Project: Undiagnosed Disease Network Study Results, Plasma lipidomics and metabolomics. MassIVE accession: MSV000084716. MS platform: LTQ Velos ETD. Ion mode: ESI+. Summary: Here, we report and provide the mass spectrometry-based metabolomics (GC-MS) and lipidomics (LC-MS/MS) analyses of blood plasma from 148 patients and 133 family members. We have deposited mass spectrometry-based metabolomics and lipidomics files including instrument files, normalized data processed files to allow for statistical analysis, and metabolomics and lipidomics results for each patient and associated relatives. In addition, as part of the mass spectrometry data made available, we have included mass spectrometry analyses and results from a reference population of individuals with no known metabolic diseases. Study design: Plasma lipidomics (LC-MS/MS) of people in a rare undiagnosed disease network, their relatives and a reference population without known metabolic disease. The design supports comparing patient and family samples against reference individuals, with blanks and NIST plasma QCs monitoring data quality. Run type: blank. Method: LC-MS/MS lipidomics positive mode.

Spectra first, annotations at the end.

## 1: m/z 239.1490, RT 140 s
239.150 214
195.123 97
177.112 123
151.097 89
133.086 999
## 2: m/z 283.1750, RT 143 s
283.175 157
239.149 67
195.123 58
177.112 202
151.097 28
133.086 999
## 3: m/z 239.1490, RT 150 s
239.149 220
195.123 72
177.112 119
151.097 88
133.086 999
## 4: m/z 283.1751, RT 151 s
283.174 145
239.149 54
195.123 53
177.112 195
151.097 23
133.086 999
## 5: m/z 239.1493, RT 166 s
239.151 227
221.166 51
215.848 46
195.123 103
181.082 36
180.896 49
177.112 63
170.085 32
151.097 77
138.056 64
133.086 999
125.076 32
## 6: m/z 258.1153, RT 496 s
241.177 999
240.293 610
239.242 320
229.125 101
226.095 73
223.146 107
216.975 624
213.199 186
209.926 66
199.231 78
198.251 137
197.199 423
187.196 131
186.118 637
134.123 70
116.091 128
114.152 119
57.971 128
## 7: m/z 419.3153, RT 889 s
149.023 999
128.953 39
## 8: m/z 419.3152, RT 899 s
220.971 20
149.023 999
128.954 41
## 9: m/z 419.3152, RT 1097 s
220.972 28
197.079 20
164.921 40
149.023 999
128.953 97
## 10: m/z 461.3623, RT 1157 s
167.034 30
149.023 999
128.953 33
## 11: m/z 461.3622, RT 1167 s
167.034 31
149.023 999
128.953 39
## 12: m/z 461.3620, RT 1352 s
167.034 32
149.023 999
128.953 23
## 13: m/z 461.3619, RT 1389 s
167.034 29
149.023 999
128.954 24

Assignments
1 (239.1490): C10H22O6, seen as [M+H]+; assigned to pentaethylene glycol, OCCOCCOCCOCCOCCO. Likely class: Organooxygen compounds.
Fragment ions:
239.150: C10H23O6+ (precursor)
195.123: C8H19O5+ (C2H4O lost)
177.112: C8H17O4+ (*CCOCCOCCOCCO)
151.097: C6H15O4+ (*OCCOCCOCCO)
133.086: C6H13O3+ (*CCOCCOCCO)
Chance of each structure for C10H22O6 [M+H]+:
pentaethylene glycol, OCCOCCOCCOCCOCCO, p=0.93
none of these, p=0.07
2 (283.1750): C12H26O7, seen as [M+H]+; assigned to Hexaethylene glycol, OCCOCCOCCOCCOCCOCCO. Likely class: Organooxygen compounds.
Fragment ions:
283.175: C12H27O7+ (precursor)
239.149: C10H23O6+ (C2H4O lost)
195.123: C8H19O5+ (*OCCOCCOCCOCCO)
177.112: C8H17O4+ (*CCOCCOCCOCCO)
133.086: C6H13O3+ (*CCOCCOCCO)
Chance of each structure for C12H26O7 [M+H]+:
Hexaethylene glycol, OCCOCCOCCOCCOCCOCCO, p=0.96
none of these, p=0.04
3 (239.1490): C10H22O6, seen as [M+H]+; assigned to pentaethylene glycol, OCCOCCOCCOCCOCCO. Likely class: Organooxygen compounds.
Fragment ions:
239.149: C10H23O6+ (precursor)
195.123: C8H19O5+ (C2H4O lost)
177.112: C8H17O4+ (*CCOCCOCCOCCO)
151.097: C6H15O4+ (*OCCOCCOCCO)
133.086: C6H13O3+ (*CCOCCOCCO)
Chance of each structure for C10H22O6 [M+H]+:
pentaethylene glycol, OCCOCCOCCOCCOCCO, p=0.93
none of these, p=0.07
4 (283.1751): C12H26O7, seen as [M+H]+; assigned to Hexaethylene glycol, OCCOCCOCCOCCOCCOCCO. Likely class: Organooxygen compounds.
Fragment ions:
283.174: C12H27O7+ (precursor)
239.149: C10H23O6+ (C2H4O lost)
195.123: C8H19O5+ (*OCCOCCOCCOCCO)
177.112: C8H17O4+ (*CCOCCOCCOCCO)
133.086: C6H13O3+ (*CCOCCOCCO)
Chance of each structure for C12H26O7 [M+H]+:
Hexaethylene glycol, OCCOCCOCCOCCOCCOCCO, p=0.96
none of these, p=0.04
5 (239.1493): C10H22O6, seen as [M+H]+; assigned to pentaethylene glycol, OCCOCCOCCOCCOCCO. Likely class: Organooxygen compounds.
Fragment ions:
239.151: C10H23O6+ (precursor)
195.123: C8H19O5+ (C2H4O lost)
177.112: C8H17O4+ (*CCOCCOCCOCCO)
151.097: C6H15O4+ (*OCCOCCOCCO)
133.086: C6H13O3+ (*CCOCCOCCO)
Chance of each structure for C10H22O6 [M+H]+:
pentaethylene glycol, OCCOCCOCCOCCOCCO, p=0.92
none of these, p=0.08
6 (258.1153): Unassigned.
7 (419.3153): The ion is C26H43O4+. Likely class: Benzene and substituted derivatives.
Fragment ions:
149.023: C8H5O3+
Chance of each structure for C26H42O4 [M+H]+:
Diisononyl phthalate, CC(C)CCCCCCOC(=O)c1ccccc1C(=O)OCCCCCCC(C)C, p=0.15
Octyl decyl phthalate, CCCCCCCCCCOC(=O)c1ccccc1C(=O)OCCCCCCCC, p=0.06
Dinonyl phthalate, CCCCCCCCCOC(=O)c1ccccc1C(=O)OCCCCCCCCC, p=0.04
none of these, p=0.75
8 (419.3152): The ion is C26H43O4+. Likely class: Benzene and substituted derivatives.
Fragment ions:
149.023: C8H5O3+
Chance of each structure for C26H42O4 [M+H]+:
Diisononyl phthalate, CC(C)CCCCCCOC(=O)c1ccccc1C(=O)OCCCCCCC(C)C, p=0.26
CCCCC(C)COC(=O)c1ccccc1C(=O)OCCC(C)CC(C)CCCC, p=0.07
Dinonyl phthalate, CCCCCCCCCOC(=O)c1ccccc1C(=O)OCCCCCCCCC, p=0.05
Octyl decyl phthalate, CCCCCCCCCCOC(=O)c1ccccc1C(=O)OCCCCCCCC, p=0.05
none of these, p=0.57
9 (419.3152): The ion is C26H43O4+. Likely class: Benzene and substituted derivatives.
Fragment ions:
149.023: C8H5O3+
Chance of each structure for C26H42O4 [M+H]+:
Diisononyl phthalate, CC(C)CCCCCCOC(=O)c1ccccc1C(=O)OCCCCCCC(C)C, p=0.13
Octyl decyl phthalate, CCCCCCCCCCOC(=O)c1ccccc1C(=O)OCCCCCCCC, p=0.04
Dinonyl phthalate, CCCCCCCCCOC(=O)c1ccccc1C(=O)OCCCCCCCCC, p=0.03
none of these, p=0.80
10 (461.3623): The ion is C29H49O4+.
Fragment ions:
149.023: C8H5O3+
11 (461.3622): The ion is C29H49O4+. Likely class: Benzene and substituted derivatives.
Fragment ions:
149.023: C8H5O3+
12 (461.3620): The ion is C29H49O4+.
Fragment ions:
149.023: C8H5O3+
13 (461.3619): The ion is C29H49O4+. Likely class: Benzene and substituted derivatives.
Fragment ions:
149.023: C8H5O3+
